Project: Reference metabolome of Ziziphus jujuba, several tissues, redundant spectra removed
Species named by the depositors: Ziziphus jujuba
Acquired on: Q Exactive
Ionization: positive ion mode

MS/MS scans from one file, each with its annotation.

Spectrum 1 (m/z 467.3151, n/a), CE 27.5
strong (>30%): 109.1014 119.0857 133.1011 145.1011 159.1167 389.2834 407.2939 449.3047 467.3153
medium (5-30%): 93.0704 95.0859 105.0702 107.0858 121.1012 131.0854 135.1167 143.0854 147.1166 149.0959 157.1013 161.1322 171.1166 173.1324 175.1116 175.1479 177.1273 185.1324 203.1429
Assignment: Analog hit: Alisol B 23-acetate | CC(=O)OC(CC(C)C1=C2CC(O)C3C4(C)CCC(=O)C(C)(C)C4CCC3(C)C2(C)CC1)C1OC1(C)C | [M+H-H2O]+ | delta -30.0470 | -C2H6. 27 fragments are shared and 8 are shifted. That gives C30H43O4+. The formula is firmer than the structure.

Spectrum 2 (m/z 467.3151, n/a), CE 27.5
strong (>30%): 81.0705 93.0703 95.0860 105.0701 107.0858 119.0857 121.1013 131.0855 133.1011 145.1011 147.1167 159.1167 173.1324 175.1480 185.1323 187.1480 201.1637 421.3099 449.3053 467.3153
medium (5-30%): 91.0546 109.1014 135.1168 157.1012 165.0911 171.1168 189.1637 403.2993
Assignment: Fragments: 421.3099 C29H41O2+, 187.1480 C14H19+, 145.1011 C11H13+, 133.1011 C10H13+, 119.0857 C9H11+, 105.0701 C8H9+. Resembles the [M+H-H2O]+ spectrum of Asiatic Acid (CC1CCC2(C(=O)O)CCC3(C)C(=CCC4C5(C)CC(O)C(O)C(C)(CO)C5CCC43C)C2C1C, m/z 471.3469); the precursor differs by -H4. 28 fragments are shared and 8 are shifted. Ion formula C30H43O4+. The scaffold is a hypothesis.

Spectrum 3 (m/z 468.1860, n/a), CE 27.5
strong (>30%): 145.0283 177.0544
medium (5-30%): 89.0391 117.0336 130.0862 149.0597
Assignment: Composition C22H30NO10+; not identified further. Class: Cinnamic acids and derivatives. (p = 0.99)

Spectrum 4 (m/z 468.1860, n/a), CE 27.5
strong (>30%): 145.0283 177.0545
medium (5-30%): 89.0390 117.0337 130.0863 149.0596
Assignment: Assigned ions: 177.0545 C10H9O3+, 145.0283 C9H5O2+, 117.0337 C8H5O+. Composition C22H30NO10+; not identified further. Class: Cinnamic acids and derivatives. (p = 0.99)

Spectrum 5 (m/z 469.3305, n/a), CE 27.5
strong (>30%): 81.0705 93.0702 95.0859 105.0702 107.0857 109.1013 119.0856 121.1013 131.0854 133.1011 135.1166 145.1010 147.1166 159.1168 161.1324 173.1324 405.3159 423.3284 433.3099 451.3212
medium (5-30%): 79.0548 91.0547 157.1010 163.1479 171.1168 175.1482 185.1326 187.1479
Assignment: Fragments: 451.3212 C30H43O3+, 133.1011 C10H13+, 121.1013 C9H13+, 107.0857 C8H11+. Level 3: C30H44O4 | [M+H]+ | CC1(C(=O)O)CCC2(C)CCC3(C)C(=C2C1)CC(=O)C1C2(C)CCC(=O)C(C)(C)C2CCC13C or isomer

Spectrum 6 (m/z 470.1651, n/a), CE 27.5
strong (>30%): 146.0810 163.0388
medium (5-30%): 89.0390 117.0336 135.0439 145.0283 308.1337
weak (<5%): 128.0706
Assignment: Composition C21H28NO11+; not identified further. Class: Cinnamic acids and derivatives. (p = 0.96)

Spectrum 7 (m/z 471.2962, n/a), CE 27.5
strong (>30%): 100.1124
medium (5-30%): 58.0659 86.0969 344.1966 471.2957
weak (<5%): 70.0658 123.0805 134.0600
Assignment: Ion C26H39N4O4+, likely [M+H]+ of C26H38N4O4; structure open. Class: Carboxylic acids and derivatives. (p = 0.94)

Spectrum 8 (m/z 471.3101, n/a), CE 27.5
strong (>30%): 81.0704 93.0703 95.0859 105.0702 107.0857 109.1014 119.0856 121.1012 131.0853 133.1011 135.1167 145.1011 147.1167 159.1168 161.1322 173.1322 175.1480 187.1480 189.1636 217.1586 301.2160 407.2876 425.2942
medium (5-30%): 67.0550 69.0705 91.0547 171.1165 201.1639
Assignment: Assigned ions: 189.1636 C14H21+, 145.1011 C11H13+, 119.0856 C9H11+. Composition C29H43O5+; not identified further. (p = 0.99)

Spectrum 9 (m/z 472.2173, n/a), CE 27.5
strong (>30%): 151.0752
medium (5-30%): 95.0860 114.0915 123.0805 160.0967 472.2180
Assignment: Fragments: 160.0967 C7H14NO3+, 151.0752 C9H11O2+, 123.0805 C8H11O+, 95.0860 C7H11+. Precursor ion composition C22H34NO10+; no structure assigned.

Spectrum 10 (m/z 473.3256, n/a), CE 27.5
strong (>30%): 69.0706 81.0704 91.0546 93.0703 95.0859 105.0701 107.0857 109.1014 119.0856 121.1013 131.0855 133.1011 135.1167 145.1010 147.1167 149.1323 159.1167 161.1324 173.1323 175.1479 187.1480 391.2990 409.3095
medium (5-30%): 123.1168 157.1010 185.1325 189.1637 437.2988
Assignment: Composition C29H45O5+; not identified further. (p = 1.00)

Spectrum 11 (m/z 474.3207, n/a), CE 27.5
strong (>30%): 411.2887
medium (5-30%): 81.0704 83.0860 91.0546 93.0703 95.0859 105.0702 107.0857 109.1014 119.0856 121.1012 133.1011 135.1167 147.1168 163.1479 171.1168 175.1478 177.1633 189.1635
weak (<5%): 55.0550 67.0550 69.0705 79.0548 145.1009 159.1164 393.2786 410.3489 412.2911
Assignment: Fragment formulas: 411.2887 C27H39O3+, 189.1635 C14H21+, 175.1478 C13H19+, 119.0856 C9H11+. Composition C28H44NO5+; not identified further. (p = 1.00)

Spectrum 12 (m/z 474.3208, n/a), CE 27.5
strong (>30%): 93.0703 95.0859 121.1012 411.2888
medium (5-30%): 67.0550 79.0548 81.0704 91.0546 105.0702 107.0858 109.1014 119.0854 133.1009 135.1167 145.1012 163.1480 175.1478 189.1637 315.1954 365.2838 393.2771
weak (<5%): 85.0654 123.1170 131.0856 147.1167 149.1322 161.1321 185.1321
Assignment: Composition C28H44NO5+; not identified further. (p = 1.00)

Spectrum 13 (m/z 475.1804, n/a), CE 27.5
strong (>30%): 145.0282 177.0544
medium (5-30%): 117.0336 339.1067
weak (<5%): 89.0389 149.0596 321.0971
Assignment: Main product ions: 177.0544 C10H9O3+, 145.0282 C9H5O2+, 117.0336 C8H5O+. Ion C21H31O12+, likely [M+H]+ of C21H30O12; structure open. Class: Fatty Acyls. (p = 0.99)

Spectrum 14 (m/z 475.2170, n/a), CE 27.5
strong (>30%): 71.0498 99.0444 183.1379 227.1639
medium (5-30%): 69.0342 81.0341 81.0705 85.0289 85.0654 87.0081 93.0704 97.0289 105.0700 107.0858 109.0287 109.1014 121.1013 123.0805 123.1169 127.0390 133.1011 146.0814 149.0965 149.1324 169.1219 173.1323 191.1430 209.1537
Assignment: Peaks explained: 227.1639 C13H23O3+, 183.1379 C11H19O2+, 99.0444 C5H7O2+, 71.0498 C4H7O+. Ion C22H35O11+, likely [M+H]+ of C22H34O11; structure open. (p = 0.82)

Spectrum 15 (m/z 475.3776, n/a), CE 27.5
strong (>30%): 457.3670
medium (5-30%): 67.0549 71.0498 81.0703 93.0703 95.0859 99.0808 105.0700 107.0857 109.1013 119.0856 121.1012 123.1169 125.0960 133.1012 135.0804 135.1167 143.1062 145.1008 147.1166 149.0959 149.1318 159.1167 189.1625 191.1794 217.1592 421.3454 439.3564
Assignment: Fragment formulas: 457.3670 C30H49O3+, 439.3564 C30H47O2+, 121.1012 C9H13+, 107.0857 C8H11+. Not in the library, but it fragments like Panaxadiol (CC1(C)CCCC(C)(C2CCC3(C)C2C(O)CC2C4(C)CCC(O)C(C)(C)C4CCC23C)O1) offset by +13.9793 = +O -H2. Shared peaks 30, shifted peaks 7. That gives C30H50O4 ([M+H]+). Most simply CH2 oxidized to a carbonyl, position undetermined. Treat the relationship as a lead only.

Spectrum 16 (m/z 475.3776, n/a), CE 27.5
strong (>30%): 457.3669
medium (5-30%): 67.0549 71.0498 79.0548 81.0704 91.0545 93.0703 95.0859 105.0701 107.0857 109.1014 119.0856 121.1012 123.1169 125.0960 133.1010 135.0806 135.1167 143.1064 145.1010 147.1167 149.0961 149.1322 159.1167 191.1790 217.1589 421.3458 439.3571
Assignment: Fragment formulas: 457.3669 C30H49O3+, 439.3571 C30H47O2+. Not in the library, but it fragments like Panaxadiol (CC1(C)CCCC(C)(C2CCC3(C)C2C(O)CC2C4(C)CCC(O)C(C)(C)C4CCC23C)O1) offset by +13.9793 = +O -H2. (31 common, 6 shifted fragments) So [M+H]+ of C30H50O4. Reads as CH2 oxidized to a carbonyl. The link is tentative.

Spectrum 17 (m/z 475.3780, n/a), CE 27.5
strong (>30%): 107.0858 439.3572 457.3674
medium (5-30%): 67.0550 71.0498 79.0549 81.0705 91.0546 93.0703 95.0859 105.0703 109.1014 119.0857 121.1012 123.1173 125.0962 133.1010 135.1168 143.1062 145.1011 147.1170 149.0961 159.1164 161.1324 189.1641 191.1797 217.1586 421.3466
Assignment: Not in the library, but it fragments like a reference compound (C=C(C)C1CCC2(C)C(CCC3C4(C)CCC(C)(C)C(O)C4CCC32C)C1(C)CCC(=O)O) offset by +15.9949 = +O. 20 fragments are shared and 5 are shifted. So [M+H]+ of C30H50O4. Most simply an extra oxygen (hydroxylated or oxidized form), position undetermined. Treat the relationship as a lead only.

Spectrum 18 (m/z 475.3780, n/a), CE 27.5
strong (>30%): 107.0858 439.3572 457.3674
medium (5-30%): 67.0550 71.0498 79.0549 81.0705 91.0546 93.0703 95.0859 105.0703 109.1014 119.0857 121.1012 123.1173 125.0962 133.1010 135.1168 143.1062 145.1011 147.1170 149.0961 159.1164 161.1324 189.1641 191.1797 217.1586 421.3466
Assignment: Peaks explained: 457.3674 C30H49O3+, 439.3572 C30H47O2+, 107.0858 C8H11+. Level 3: related to the [M+H]+ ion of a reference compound, C=C(C)C1CCC2(C)C(CCC3C4(C)CCC(C)(C)C(O)C4CCC32C)C1(C)CCC(=O)O, with +O (+15.9949 Da). 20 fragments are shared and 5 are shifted. That gives C30H50O4 ([M+H]+). Likely change: an extra oxygen (hydroxylated or oxidized form). The link is tentative.

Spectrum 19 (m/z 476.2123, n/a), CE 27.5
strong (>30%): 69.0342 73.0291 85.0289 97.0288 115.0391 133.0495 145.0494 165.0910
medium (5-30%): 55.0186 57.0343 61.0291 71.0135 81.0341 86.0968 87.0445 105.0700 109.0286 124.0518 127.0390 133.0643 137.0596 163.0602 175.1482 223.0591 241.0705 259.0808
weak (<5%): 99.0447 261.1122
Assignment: Peaks explained: 97.0288 C5H5O2+, 85.0289 C4H5O2+, 73.0291 C3H5O2+. Ion C21H34NO11+, likely [M+NH4]+ of C21H30O11; structure open. Class: Organooxygen compounds. (p = 0.98).
Possible structures for C21H30O11 [M+NH4]+ (probability): Gein, C=CCc1ccc(OC2OC(COC3OCC(O)C(O)C3O)C(O)C(O)C2O)c(OC)c1, p=44% | not listed, p=56%

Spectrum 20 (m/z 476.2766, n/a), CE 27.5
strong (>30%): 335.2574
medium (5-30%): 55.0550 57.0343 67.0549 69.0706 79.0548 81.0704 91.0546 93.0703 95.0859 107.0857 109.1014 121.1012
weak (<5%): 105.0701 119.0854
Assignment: Lipid: LPE 18:3 (C23H42NO7P, [M+H]+). The chain is known only by its carbons and double bonds.

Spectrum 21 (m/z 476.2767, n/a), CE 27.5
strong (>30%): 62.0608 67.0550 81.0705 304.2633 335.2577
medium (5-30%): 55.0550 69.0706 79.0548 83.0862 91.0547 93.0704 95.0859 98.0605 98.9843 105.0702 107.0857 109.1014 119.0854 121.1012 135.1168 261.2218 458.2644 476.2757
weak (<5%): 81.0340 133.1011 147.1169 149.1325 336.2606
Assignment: lysophosphatidylethanolamine; LPE 18:3; C23H42NO7P; [M+H]+. The chain is known only by its carbons and double bonds.

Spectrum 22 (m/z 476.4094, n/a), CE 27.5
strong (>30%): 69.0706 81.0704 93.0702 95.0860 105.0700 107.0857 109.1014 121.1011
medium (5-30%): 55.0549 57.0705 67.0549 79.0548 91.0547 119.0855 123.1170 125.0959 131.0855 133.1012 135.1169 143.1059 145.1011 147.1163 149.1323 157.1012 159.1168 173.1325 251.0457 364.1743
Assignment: Fragments: 95.0860 C7H11+, 81.0704 C6H9+. Ion C30H54NO3+, likely [M+NH4]+ of C30H50O3; structure open. (p = 0.95)
